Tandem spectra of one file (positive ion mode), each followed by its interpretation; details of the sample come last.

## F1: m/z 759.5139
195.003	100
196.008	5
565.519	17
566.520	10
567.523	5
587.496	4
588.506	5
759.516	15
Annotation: Likely formula C39H77O10P ([M+Na]+, ion C39H77NaO10P+). Class: Glycerophospholipids. Elutes at 8.5 min.
Peaks:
m/z 195.003 C3H9NaO6P+
m/z 759.516 C39H77NaO10P+ (precursor)

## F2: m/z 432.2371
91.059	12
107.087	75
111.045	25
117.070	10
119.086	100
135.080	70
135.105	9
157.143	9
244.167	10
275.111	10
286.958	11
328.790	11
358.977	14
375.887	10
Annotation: Composition C24H34NO6+; not identified further. Elutes at 7.0 min.
Peaks:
m/z 107.087 C8H11+
m/z 111.045 C6H7O2+
m/z 117.070 C9H9+
m/z 119.086 C9H11+
m/z 135.080 C9H11O+

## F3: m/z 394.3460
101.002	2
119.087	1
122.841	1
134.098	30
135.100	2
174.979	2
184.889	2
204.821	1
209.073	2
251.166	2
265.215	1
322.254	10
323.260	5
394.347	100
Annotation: Likely formula C28H43N ([M+H]+, ion C28H44N+). Class: Benzene and substituted derivatives. Elutes at 9.5 min.
Peaks:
m/z 119.087 C9H11+
m/z 134.098 C9H12N+
m/z 322.254 C23H32N+ (loss of C5H12)
m/z 394.347 C28H44N+ (precursor)
Chance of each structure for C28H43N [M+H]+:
0.30 DODPA, CC(C)(C)CC(C)(C)c1ccc(Nc2ccc(C(C)(C)CC(C)(C)C)cc2)cc1
0.06 CCC(C)CC(C)(C)c1ccc(Nc2ccc(C(C)(C)CC(C)(C)C)cc2)cc1
0.64 not listed

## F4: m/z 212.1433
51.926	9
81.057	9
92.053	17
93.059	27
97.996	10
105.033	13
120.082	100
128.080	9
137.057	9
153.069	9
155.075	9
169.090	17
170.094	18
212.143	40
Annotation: Likely formula C15H17N ([M+H]+, ion C15H18N+). Elutes at 7.9 min.
Peaks:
m/z 120.082 C8H10N+ (loss of C7H8)
m/z 153.069 C12H9+ (loss of C3H9N)
m/z 212.143 C15H18N+ (precursor)

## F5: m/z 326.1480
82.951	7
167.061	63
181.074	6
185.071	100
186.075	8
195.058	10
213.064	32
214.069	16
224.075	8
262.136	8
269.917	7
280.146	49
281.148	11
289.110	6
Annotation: Likely formula C18H19N3O3 ([M+H]+, ion C18H20N3O3+). Elutes at 7.1 min.
Peaks:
m/z 167.061 C11H7N2+ (loss of C7H13NO3)
m/z 185.071 C11H9N2O+ (loss of C7H11NO2)
m/z 195.058 C12H7N2O+ (loss of C6H13NO2)
m/z 213.064 C12H9N2O2+ (loss of C6H11NO)
m/z 262.136 C17H16N3+ (loss of CH2O2 + H2O)
m/z 280.146 C17H18N3O+ (loss of CH2O2)
Chance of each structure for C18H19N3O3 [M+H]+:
0.51 CC(C)CC(NC(=O)c1cc2c(cn1)[nH]c1ccccc12)C(=O)O
0.07 CCC(C)C(NC(=O)c1cc2c(cn1)[nH]c1ccccc12)C(=O)O
0.42 not listed

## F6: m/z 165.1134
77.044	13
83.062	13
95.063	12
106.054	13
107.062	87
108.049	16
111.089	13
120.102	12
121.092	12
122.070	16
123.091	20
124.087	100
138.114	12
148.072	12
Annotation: Composition C8H13N4+; not identified further. Elutes at 10.0 min.
Peaks:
m/z 83.062 C4H7N2+ (loss of C4H6N2)
m/z 107.062 C6H7N2+ (loss of C2H6N2)
m/z 122.070 C6H8N3+ (loss of C2H5N)
m/z 123.091 C7H11N2+ (loss of CH2N2)
m/z 124.087 C6H10N3+ (loss of C2H3N)

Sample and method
Instrument: maxis
Preparation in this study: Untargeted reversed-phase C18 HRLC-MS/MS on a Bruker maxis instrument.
Sample metadata: medium: CA-MHB; run type: medium control
Project: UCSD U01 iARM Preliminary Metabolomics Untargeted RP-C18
Tags: UCSD U01
MassIVE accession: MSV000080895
